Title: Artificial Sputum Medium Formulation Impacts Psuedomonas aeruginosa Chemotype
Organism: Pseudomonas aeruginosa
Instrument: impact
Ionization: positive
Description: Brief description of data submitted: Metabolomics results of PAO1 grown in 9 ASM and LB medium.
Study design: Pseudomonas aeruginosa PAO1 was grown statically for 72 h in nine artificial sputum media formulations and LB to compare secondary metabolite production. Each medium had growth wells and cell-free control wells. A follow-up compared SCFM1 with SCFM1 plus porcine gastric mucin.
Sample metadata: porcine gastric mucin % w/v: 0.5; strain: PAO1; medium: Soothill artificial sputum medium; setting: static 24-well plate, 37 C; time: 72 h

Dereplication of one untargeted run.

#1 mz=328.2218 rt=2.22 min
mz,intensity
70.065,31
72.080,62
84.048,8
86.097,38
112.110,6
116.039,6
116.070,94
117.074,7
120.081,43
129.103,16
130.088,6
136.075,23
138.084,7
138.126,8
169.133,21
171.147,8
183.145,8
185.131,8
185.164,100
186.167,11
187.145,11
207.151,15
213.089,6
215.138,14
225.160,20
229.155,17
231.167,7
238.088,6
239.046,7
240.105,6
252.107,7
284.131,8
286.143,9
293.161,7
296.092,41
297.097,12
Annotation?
C16H30N3O4+; most likely C16H29N3O4 as [M+H]+. No structure assigned. Estimated probability 0.97.
Candidates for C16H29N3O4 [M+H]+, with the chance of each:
- Ile-Val-Pro, CCC(C)C(N)C(=O)NC(C(=O)N1CCCC1C(=O)O)C(C)C, p=0.21
- Leu-Val-Pro, CC(C)CC(N)C(=O)NC(C(=O)N1CCCC1C(=O)O)C(C)C, p=0.03
- none of these, p=0.76
Peak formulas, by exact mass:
- 70.065 C4H8N+
- 72.080 C4H10N+
- 86.097 C5H12N+
- 116.070 C5H10NO2+
- 120.081 C8H10N+
- 129.103 C6H13N2O+
- 136.075 C8H10NO+
- 138.126 C9H16N+
- 169.133 C9H17N2O+
- 185.131 C14H17+
- 185.164 C10H21N2O+
- 187.145 C9H19N2O2+
- 215.138 C10H19N2O3+
- 225.160 C12H21N2O2+
- 229.155 C11H21N2O3+ loss of C5H9NO

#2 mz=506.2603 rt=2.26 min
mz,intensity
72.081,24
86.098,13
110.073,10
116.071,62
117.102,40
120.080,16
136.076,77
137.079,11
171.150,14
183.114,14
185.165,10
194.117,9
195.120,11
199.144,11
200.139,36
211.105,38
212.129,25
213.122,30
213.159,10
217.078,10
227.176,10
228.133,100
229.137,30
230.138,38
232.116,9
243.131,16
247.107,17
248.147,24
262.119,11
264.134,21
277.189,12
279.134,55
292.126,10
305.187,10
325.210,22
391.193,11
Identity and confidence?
C24H36N5O7+; most likely C24H35N5O7 as [M+H]+. No structure assigned. Estimated probability 0.92.
Candidates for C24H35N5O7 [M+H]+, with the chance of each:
- CC(C)C(N)C(=O)NC(CCC(N)=O)C(=O)NC(Cc1ccc(O)cc1)C(=O)N1CCCC1C(=O)O (in silico), p=0.22
- none of these, p=0.78
Peak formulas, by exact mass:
- 72.081 C4H10N+
- 116.071 C5H10NO2+
- 117.102 C5H13N2O+
- 120.080 C8H10N+
- 136.076 C8H10NO+
- 171.150 C9H19N2O+
- 183.114 C9H15N2O2+
- 185.165 C10H21N2O+
- 194.117 C11H16NO2+
- 199.144 C10H19N2O2+
- 200.139 C9H18N3O2+
- 212.129 C11H18NO3+
- 213.122 C10H17N2O3+
- 213.159 C11H21N2O2+
- 227.176 C12H23N2O2+
- 228.133 C10H18N3O3+
- 247.107 C13H15N2O3+
- 262.119 C13H16N3O3+
- 264.134 C13H18N3O3+
- 279.134 C14H19N2O4+
- 391.193 C19H27N4O5+

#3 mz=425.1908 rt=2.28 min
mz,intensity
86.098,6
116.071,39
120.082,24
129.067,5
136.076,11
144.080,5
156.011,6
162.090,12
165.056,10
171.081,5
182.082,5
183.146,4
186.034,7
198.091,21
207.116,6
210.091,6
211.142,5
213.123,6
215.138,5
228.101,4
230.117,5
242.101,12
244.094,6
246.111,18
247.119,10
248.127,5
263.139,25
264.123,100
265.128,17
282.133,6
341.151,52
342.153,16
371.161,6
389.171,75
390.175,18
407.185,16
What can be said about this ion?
C20H29N2O8+; most likely C20H28N2O8 as [M+H]+. No structure assigned. Likely class: Carboxylic acids and derivatives. Estimated probability 0.91.
Candidates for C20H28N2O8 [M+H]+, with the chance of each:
- O=C(CNC(Cc1ccccc1)C(=O)N1CCCC1C(=O)O)C(O)C(O)C(O)CO (in silico), p=0.13
- O=C(O)C1CCCN1C(=O)C(Cc1ccccc1)NCC1(O)OC(CO)C(O)C1O (in silico), p=0.04
- none of these, p=0.83
Peak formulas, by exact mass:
- 116.071 C5H10NO2+
- 120.082 C8H10N+
- 136.076 C8H10NO+
- 144.080 C10H10N+
- 162.090 C10H12NO+
- 171.081 C12H11O+
- 182.082 C9H12NO3+
- 198.091 C13H12NO+
- 207.116 C16H15+
- 210.091 C14H12NO+
- 211.142 C11H19N2O2+
- 213.123 C10H17N2O3+
- 215.138 C10H19N2O3+
- 228.101 C14H14NO2+
- 230.117 C14H16NO2+
- 242.101 C11H16NO5+
- 244.094 C14H14NO3+
- 246.111 C14H16NO3+
- 248.127 C14H18NO3+
- 263.139 C14H19N2O3+
- 264.123 C14H18NO4+
- 282.133 C14H20NO5+
- 341.151 C19H21N2O4+ loss of CH8O4
- 371.161 C20H23N2O5+ loss of 3 H2O
- 389.171 C20H25N2O6+ loss of 2 H2O

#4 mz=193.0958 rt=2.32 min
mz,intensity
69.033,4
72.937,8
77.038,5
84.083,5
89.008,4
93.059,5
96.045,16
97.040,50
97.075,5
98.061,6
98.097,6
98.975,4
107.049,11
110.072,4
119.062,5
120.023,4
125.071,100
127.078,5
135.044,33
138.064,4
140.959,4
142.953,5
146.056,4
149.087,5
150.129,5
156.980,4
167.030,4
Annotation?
The ion is C10H13N2O2+. Estimated probability 0.99.
Candidates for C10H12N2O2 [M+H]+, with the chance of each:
- Azetidomonamide B, CC=CC(=O)NC1=CC(=O)C2CCN12, p=0.45
- none of these, p=0.55
Peak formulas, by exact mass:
- 69.033 C4H5O+
- 77.038 C6H5+
- 96.045 C5H6NO+ loss of C5H7NO
- 97.040 C4H5N2O+ loss of C6H8O
- 97.075 C5H9N2+ loss of C5H4O2
- 107.049 C7H7O+ loss of C3H6N2O
- 125.071 C6H9N2O+ loss of C4H4O
- 135.044 C8H7O2+ loss of C2H6N2

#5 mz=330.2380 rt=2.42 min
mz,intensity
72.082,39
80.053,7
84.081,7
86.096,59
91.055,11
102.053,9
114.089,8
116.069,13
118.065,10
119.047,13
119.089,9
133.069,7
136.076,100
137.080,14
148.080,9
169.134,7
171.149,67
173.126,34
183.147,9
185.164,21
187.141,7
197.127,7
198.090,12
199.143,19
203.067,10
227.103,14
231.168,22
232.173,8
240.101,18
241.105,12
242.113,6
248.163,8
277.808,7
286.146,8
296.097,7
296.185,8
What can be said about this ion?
C16H32N3O4+; most likely C16H31N3O4 as [M+H]+. No structure assigned. Estimated probability 0.93.
Peak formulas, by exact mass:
- 72.082 C4H10N+
- 84.081 C5H10N+
- 86.096 C5H12N+
- 91.055 C7H7+
- 102.053 C4H8NO2+
- 114.089 C6H12NO+
- 116.069 C5H10NO2+
- 118.065 C8H8N+
- 136.076 C8H10NO+
- 169.134 C9H17N2O+
- 171.149 C9H19N2O+
- 185.164 C10H21N2O+
- 197.127 C10H17N2O2+
- 199.143 C10H19N2O2+
- 231.168 C11H23N2O3+ loss of C5H9NO
- 248.163 C15H22NO2+ loss of CH10N2O2

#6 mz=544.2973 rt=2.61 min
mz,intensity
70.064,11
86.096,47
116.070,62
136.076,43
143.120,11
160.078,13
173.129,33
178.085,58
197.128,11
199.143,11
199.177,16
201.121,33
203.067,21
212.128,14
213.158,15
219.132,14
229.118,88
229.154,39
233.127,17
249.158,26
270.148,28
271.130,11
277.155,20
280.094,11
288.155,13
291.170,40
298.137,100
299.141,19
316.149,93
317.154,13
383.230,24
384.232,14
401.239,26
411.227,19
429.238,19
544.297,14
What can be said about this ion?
C24H42N5O9+; most likely C24H41N5O9 as [M+H]+. No structure assigned. Likely class: Polypeptides. Estimated probability 0.92.
Candidates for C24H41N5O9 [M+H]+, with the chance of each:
- CCC(C)C(NC(=O)C(CC(=O)O)NC(=O)C(CO)NC(=O)C(N)CC(C)C)C(=O)N1CCCC1C(=O)O (in silico), p=0.08
- CCC(C)C(NC(=O)C(N)CC(=O)O)C(=O)NC(CO)C(=O)NC(C(=O)N1CCCC1C(=O)O)C(C)CC (in silico), p=0.03
- none of these, p=0.89
Peak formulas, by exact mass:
- 70.064 C4H8N+
- 86.096 C5H12N+
- 116.070 C5H10NO2+
- 136.076 C8H10NO+
- 173.129 C8H17N2O2+
- 178.085 C10H12NO2+
- 197.128 C10H17N2O2+
- 199.143 C10H19N2O2+
- 203.067 C7H11N2O5+
- 212.128 C11H18NO3+
- 213.158 C11H21N2O2+
- 219.132 C9H19N2O4+
- 229.118 C10H17N2O4+
- 229.154 C11H21N2O3+
- 233.127 C13H17N2O2+
- 249.158 C14H21N2O2+
- 270.148 C17H20NO2+
- 288.155 C12H22N3O5+
- 291.170 C16H23N2O3+
- 316.149 C13H22N3O6+
- 384.232 C15H34N3O8+
- 544.297 precursor

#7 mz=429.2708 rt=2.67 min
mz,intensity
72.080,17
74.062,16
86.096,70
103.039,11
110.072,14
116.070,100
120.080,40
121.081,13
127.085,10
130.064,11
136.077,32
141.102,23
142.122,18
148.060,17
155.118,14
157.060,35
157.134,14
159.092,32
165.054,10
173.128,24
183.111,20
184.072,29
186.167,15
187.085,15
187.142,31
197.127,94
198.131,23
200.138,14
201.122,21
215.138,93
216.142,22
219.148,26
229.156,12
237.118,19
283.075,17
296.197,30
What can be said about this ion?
The ion is C20H37N4O6+. Estimated probability 0.92.
Peak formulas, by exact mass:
- 72.080 C4H10N+
- 86.096 C5H12N+
- 103.039 C4H7O3+
- 116.070 C5H10NO2+
- 120.080 C8H10N+
- 127.085 C6H11N2O+
- 130.064 C9H8N+
- 136.077 C8H10NO+
- 141.102 C7H13N2O+
- 142.122 C8H16NO+
- 148.060 C5H10NO4+
- 155.118 C8H15N2O+
- 157.060 C6H9N2O3+
- 157.134 C8H17N2O+
- 159.092 C10H11N2+
- 165.054 C9H9O3+
- 173.128 C8H17N2O2+
- 183.111 C9H15N2O2+
- 187.085 C11H11N2O+
- 187.142 C9H19N2O2+
- 197.127 C10H17N2O2+
- 200.138 C9H18N3O2+
- 201.122 C9H17N2O3+
- 215.138 C10H19N2O3+
- 219.148 C13H19N2O+
- 229.156 C11H21N2O3+
- 237.118 C7H17N4O5+
- 296.197 C15H26N3O3+

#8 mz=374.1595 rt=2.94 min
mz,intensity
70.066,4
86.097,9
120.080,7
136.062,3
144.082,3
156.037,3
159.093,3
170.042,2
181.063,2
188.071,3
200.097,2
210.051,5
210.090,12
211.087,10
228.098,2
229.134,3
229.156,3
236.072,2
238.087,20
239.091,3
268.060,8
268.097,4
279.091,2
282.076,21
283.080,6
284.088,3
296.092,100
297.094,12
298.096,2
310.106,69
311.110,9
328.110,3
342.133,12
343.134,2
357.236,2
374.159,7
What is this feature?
C20H24NO6+; most likely C20H23NO6 as [M+H]+. No structure assigned. Estimated probability 0.91.
Peak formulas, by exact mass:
- 70.066 C4H8N+
- 86.097 C5H12N+
- 120.080 C8H10N+
- 210.090 C14H12NO+
- 238.087 C15H12NO2+
- 296.092 C17H14NO4+ loss of C3H10O2
- 310.106 C18H16NO4+ loss of C2H8O2
- 342.133 C19H20NO5+ loss of CH4O
- 374.159 precursor

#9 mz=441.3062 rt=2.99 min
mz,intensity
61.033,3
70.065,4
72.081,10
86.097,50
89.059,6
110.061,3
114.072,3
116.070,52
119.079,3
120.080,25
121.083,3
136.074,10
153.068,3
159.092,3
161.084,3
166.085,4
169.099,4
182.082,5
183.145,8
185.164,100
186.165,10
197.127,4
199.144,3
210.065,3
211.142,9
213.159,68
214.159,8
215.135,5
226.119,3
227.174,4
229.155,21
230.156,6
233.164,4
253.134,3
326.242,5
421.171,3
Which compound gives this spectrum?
C22H41N4O5+; most likely C22H40N4O5 as [M+H]+. No structure assigned. Estimated probability 0.95.
Peak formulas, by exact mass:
- 70.065 C4H8N+
- 72.081 C4H10N+
- 86.097 C5H12N+
- 116.070 C5H10NO2+
- 120.080 C8H10N+
- 136.074 C8H10NO+
- 169.099 C13H13+
- 182.082 C9H12NO3+
- 185.164 C10H21N2O+
- 197.127 C10H17N2O2+
- 211.142 C11H19N2O2+
- 213.159 C11H21N2O2+
- 229.155 C11H21N2O3+
- 326.242 C17H32N3O3+

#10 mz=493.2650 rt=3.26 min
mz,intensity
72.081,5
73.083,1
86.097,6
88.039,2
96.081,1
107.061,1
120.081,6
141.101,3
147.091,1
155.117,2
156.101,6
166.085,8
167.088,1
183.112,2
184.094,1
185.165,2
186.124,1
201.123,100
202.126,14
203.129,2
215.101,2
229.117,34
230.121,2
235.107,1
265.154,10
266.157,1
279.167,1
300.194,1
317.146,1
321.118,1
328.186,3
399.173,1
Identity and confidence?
The ion is C24H37N4O7+. Likely class: Polypeptides. Estimated probability 0.94.
Peak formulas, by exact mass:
- 72.081 C4H10N+
- 86.097 C5H12N+
- 120.081 C8H10N+
- 156.101 C8H14NO2+
- 166.085 C9H12NO2+
- 201.123 C9H17N2O3+
- 229.117 C10H17N2O4+
- 265.154 C14H21N2O3+

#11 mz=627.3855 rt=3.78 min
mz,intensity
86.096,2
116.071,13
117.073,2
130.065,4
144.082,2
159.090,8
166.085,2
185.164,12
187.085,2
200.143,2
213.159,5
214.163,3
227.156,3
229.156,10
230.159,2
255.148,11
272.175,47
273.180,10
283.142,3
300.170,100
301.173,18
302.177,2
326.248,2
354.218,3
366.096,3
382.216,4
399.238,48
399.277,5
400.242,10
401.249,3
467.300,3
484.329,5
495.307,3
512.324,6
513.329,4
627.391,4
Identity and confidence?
C33H51N6O6+; most likely C33H50N6O6 as [M+H]+. No structure assigned. Likely class: Polypeptides. Estimated probability 0.93.
Peak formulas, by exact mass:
- 116.071 C5H10NO2+
- 130.065 C9H8N+
- 159.090 C10H11N2+
- 185.164 C10H21N2O+
- 213.159 C11H21N2O2+
- 229.156 C11H21N2O3+
- 255.148 C16H19N2O+
- 272.175 C16H22N3O+
- 300.170 C17H22N3O2+
- 399.238 C22H31N4O3+
- 627.391 precursor

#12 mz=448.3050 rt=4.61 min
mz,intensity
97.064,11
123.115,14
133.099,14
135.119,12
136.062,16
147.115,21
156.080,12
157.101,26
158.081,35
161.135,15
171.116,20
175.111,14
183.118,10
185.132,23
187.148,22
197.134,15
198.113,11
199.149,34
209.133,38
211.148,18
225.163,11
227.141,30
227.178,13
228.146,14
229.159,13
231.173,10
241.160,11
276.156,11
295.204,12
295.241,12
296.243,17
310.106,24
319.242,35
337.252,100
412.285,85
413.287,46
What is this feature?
The ion is C26H42NO5+. Likely class: Steroids and steroid derivatives. Estimated probability 1.00.
Peak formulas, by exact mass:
- 97.064 C6H9O+
- 123.115 C9H15+
- 147.115 C11H15+
- 156.080 C11H10N+
- 157.101 C12H13+
- 158.081 C7H12NO3+
- 171.116 C13H15+
- 175.111 C12H15O+
- 185.132 C14H17+
- 187.148 C14H19+
- 198.113 C10H16NO3+
- 199.149 C15H19+
- 209.133 C16H17+
- 211.148 C16H19+
- 225.163 C17H21+
- 227.141 C16H19O+
- 227.178 C17H23+
- 229.159 C16H21O+
- 231.173 C16H23O+
- 241.160 C17H21O+
- 276.156 C16H22NO3+
- 295.241 C22H31+
- 319.242 C24H31+
- 337.252 C24H33O+
- 412.285 C26H38NO3+ loss of 2 H2O

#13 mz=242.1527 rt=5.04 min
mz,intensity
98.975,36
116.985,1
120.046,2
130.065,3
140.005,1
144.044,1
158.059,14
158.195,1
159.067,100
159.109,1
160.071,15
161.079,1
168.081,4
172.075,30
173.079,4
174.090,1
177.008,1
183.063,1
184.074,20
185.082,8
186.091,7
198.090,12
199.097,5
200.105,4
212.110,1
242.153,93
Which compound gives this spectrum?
The ion is C16H20NO+. Likely class: Quinolines and derivatives. Estimated probability 1.00.
Peak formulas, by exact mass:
- 158.059 C10H8NO+ loss of C6H12
- 168.081 C12H10N+ loss of C4H10O
- 172.075 C11H10NO+ loss of C5H10
- 184.074 C12H10NO+ loss of C4H10
- 186.091 C12H12NO+ loss of C4H8
- 198.090 C13H12NO+ loss of C3H8
- 242.153 precursor

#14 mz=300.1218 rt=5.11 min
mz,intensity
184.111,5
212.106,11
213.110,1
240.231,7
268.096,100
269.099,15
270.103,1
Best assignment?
C17H18NO4+; most likely C17H17NO4 as [M+H]+. No structure assigned. Likely class: Coumarins and derivatives. Estimated probability 1.00.
Candidates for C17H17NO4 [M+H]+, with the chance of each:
- COC(=O)c1cc2cc3c4c(c2oc1=O)CCCN4CCC3 (in silico), p=0.20
- none of these, p=0.80
Peak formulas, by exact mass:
- 184.111 C13H14N+
- 212.106 C14H14NO+ loss of C3H4O3
- 268.096 C16H14NO3+ loss of CH4O

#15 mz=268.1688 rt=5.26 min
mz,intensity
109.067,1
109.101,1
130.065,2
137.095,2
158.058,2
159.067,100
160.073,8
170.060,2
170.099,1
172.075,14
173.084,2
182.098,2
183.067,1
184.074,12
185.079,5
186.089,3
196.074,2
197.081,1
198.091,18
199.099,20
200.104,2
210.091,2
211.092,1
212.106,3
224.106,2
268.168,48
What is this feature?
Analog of 2-(hept-2-en-1-yl)quinolin-4(1H)-one (CCCCC=CCc1cc(=O)c2ccccc2[nH]1); mass difference +26.0157, +C2H2. Ion C18H22NO+, neutral C18H21NO. Suggests C2H2 more (two carbons and a double bond). The link is tentative.
Peak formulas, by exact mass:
- 130.065 C9H8N+
- 158.058 C10H8NO+
- 172.075 C11H10NO+ loss of C7H12
- 184.074 C12H10NO+ loss of C6H12
- 186.089 C12H12NO+ loss of C6H10
- 198.091 C13H12NO+ loss of C5H10
- 210.091 C14H12NO+ loss of C4H10
- 212.106 C14H14NO+ loss of C4H8
- 224.106 C15H14NO+ loss of C3H8
- 268.168 precursor

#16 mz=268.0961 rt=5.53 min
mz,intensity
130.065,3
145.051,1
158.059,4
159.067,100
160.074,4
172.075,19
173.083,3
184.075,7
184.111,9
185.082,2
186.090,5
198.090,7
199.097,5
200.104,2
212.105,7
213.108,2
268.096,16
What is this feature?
The ion is C16H14NO3+. Estimated probability 0.96.
Peak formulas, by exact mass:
- 160.074 C10H10NO+
- 172.075 C11H10NO+ loss of C5H4O2
- 184.075 C12H10NO+ loss of C4H4O2
- 184.111 C13H14N+ loss of C3O3
- 186.090 C12H12NO+ loss of C4H2O2
- 198.090 C13H12NO+ loss of C3H2O2
- 212.105 C14H14NO+ loss of C2O2
- 268.096 precursor

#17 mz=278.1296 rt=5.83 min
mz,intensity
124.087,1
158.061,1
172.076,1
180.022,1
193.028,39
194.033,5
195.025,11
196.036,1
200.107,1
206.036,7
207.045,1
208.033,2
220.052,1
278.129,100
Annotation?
C16H21ClNO+; most likely C16H20ClNO as [M+H]+. No structure assigned. Likely class: Quinolines and derivatives. Estimated probability 1.00.
Peak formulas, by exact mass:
- 206.036 C11H9ClNO+ loss of C5H12
- 278.129 precursor

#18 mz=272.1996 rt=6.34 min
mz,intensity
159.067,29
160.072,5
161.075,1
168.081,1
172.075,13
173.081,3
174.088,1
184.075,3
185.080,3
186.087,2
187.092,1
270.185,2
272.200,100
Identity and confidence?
The ion is C18H26NO+. Likely class: Quinolines and derivatives. Possibly formed in the source. Estimated probability 1.00.
Peak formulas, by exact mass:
- 172.075 C11H10NO+
- 272.200 precursor
